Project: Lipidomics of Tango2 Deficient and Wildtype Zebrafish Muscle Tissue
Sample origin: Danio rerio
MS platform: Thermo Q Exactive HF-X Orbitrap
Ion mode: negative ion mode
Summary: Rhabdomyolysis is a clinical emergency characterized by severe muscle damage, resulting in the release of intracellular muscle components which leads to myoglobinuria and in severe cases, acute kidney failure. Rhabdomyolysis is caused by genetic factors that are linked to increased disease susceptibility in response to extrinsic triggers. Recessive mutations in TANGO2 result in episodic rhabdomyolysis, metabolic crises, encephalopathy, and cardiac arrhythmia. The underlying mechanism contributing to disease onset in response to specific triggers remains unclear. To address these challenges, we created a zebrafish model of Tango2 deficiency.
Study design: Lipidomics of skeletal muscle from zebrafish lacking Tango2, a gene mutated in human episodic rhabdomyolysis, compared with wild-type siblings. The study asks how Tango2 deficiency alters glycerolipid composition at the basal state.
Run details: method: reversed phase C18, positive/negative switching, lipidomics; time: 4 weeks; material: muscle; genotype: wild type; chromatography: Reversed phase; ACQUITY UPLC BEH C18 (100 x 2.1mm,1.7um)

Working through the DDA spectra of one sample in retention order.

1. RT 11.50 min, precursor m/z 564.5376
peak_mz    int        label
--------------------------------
60.9420    4
237.2226   30         C16H29O-
263.2391   19         C18H31O-
265.2546   31         C18H33O-
266.2510   6
282.2809   18         C18H36NO-
283.2648   14         C18H35O2-
301.7066   4
308.2964   100        C20H38NO-
324.2918   13         C20H38NO2-
516.5169   8
532.5102   6
534.5279   8          C35H68NO2-
564.5373   32         C36H70NO3- precursor
Call: Cer 36:1;O2, C36H71NO3, [M-H]- (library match). (ceramide)

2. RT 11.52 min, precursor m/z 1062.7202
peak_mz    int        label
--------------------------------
77.9505    6
78.9581    22
152.1965   6
168.0429   13         C8H8O4-•
224.0693   8
229.1977   7          C17H25-
283.2436   52         C21H31-
284.9940   6
294.2221   6          C14H33NO3P-
327.2338   100        C22H31O2-
467.3918   88         C32H51O2-
475.7214   6
692.4658   17
Call: [M+HCOO]- of PC 54:12, C62H100NO8P. Estimated probability 0.92.

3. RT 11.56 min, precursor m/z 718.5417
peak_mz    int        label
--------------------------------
60.9438    3
78.9581    3
140.0114   4
196.0382   2
255.2333   100        C16H31O2-
283.2647   29         C18H35O2-
703.2641   2
Call: Level 3: PE 16:0_18:0 | C39H78NO8P | [M-H]-.

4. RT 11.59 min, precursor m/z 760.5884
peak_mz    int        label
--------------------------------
78.9579    7
152.9957   4          C3H6O5P-
168.0430   4          C4H11NO4P-
224.0709   4
241.2174   4
255.2330   25
269.2491   100        C17H33O2-
281.2495   3
283.2647   46         C18H35O2-
297.2800   11
Call: C42H83NO8P-; most likely C42H84NO8P as [M-H]-. No structure assigned. Likely class: Glycerophospholipids. Estimated probability 0.92.

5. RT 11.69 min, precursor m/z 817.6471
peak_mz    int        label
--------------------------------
59.0128    28
60.9416    13
61.9872    7
71.0133    6          C3H3O2-
78.9581    100
89.0235    16
119.0342   7
168.0426   83
355.4290   4
473.3508   5
701.5876   11
757.6269   54         C43H86N2O6P-
Call: Lipid: SM 39:1;O2 (C44H89N2O6P, [M+HCOO]-). Only the total of carbons and double bonds is known.

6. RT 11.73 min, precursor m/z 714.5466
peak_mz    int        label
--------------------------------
60.9426    2
78.9579    6
140.0111   3
196.0381   3
253.2174   3
267.2335   100        C17H31O2-
281.2493   12         C18H33O2-
295.2646   3
446.3043   2
464.3175   5          C23H47NO6P-
Call: C40H77NO7P-; most likely C40H78NO7P as [M-H]-. No structure assigned. Likely class: Glycerophospholipids. Estimated probability 0.97.

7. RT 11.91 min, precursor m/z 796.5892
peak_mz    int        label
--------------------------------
60.9398    3
60.9432    5
78.9581    9
140.0112   5
168.0426   2
196.0385   3
267.2727   2
277.2227   2
281.2487   7
349.2755   100        C22H37O3-
411.7706   2
464.3163   6          C23H47NO6P-
564.4089   2
701.5723   5
Call: C45H83NO8P-; most likely C45H84NO8P as [M-H]-. No structure assigned. Likely class: Glycerophospholipids. Estimated probability 0.92.
Structure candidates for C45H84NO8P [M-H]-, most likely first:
0.09 CCCCCCCCCCCCCCCCC=COC(COC(=O)CCCCCCCCCCc1oc(CCCCC)c(C)c1C)COP(=O)(O)OCCN (in silico)
0.04 CCCCCCCCCCCCCCCCC=COCC(COP(=O)(O)OCCN)OC(=O)CCCCCCCCCCc1oc(CCCCC)c(C)c1C (in silico)
0.87 other

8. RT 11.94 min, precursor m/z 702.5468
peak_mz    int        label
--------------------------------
78.9580    4
140.0106   3
255.2332   100        C16H31O2-
283.2646   3
446.3042   2
464.3162   5          C23H47NO6P-
702.5436   3          C39H77NO7P- precursor
Call: C39H77NO7P-; most likely C39H78NO7P as [M-H]-. No structure assigned. Likely class: Glycerophospholipids. Estimated probability 0.99.

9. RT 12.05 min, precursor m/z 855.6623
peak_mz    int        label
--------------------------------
60.9420    11
60.9453    9
78.9581    100
158.9495   5          C4O5P-
168.0426   94         C8H8O4-•
174.1113   4
281.2498   5          C18H33O2-
370.7150   6
432.0956   6
509.8197   5
701.9400   7
795.6399   54         C46H88N2O6P-
Call: SM 42:3;O2, C47H91N2O6P, [M+HCOO]-; sphingomyelin by its class-specific fragments. Sum composition; the individual chains are not resolved.

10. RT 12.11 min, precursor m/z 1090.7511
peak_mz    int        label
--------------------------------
78.9581    14
90.8664    7
168.0431   17         C4H11NO4P-
169.2021   6
224.0698   12         C7H15NO5P-
283.2436   50         C21H31-
327.2339   100        C22H31O2-
478.3996   7
495.4214   75
701.9671   7
720.4943   12         C45H69O5P-•
Call: [M+HCOO]- of PC 56:12, C64H104NO8P. Estimated probability 0.95.

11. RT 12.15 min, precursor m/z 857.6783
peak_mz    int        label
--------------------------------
60.9418    14
70.0479    5
78.9580    100
119.8686   5
168.0426   77         C8H8O4-•
243.7583   6
265.0918   6
271.9222   6
702.0085   9
710.8664   7
797.6584   42         C46H90N2O6P-
Call: SM 42:2;O2, C47H93N2O6P, [M+HCOO]-; sphingomyelin by its class-specific fragments.

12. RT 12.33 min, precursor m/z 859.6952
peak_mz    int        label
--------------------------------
60.9418    9
60.9449    7
78.9581    100
168.0426   77         C8H8O4-•
462.3103   4
465.9511   5
709.8630   5
799.6749   49         C46H92N2O6P-
Call: [M+HCOO]- of SM 42:1;O2, C47H95N2O6P (rule-based lipid annotation). Only the total of carbons and double bonds is known.

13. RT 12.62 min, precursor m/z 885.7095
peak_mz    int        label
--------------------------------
78.9580    100
168.0426   86         C8H8O4-•
505.8222   4
701.7645   6
825.6875   46         C48H94N2O6P-
Call: Lipid: SM 44:2;O2 (C49H97N2O6P, [M+HCOO]-).

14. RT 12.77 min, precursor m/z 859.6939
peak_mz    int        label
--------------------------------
60.9429    6
60.9457    10
78.9580    100
153.8801   5
168.0427   75         C8H8O4-•
173.9581   5
222.8076   5
419.6801   5
702.1849   10
799.6687   46
840.1788   5
Call: Level 3: SM 42:1;O2 | C47H95N2O6P | [M+HCOO]-.
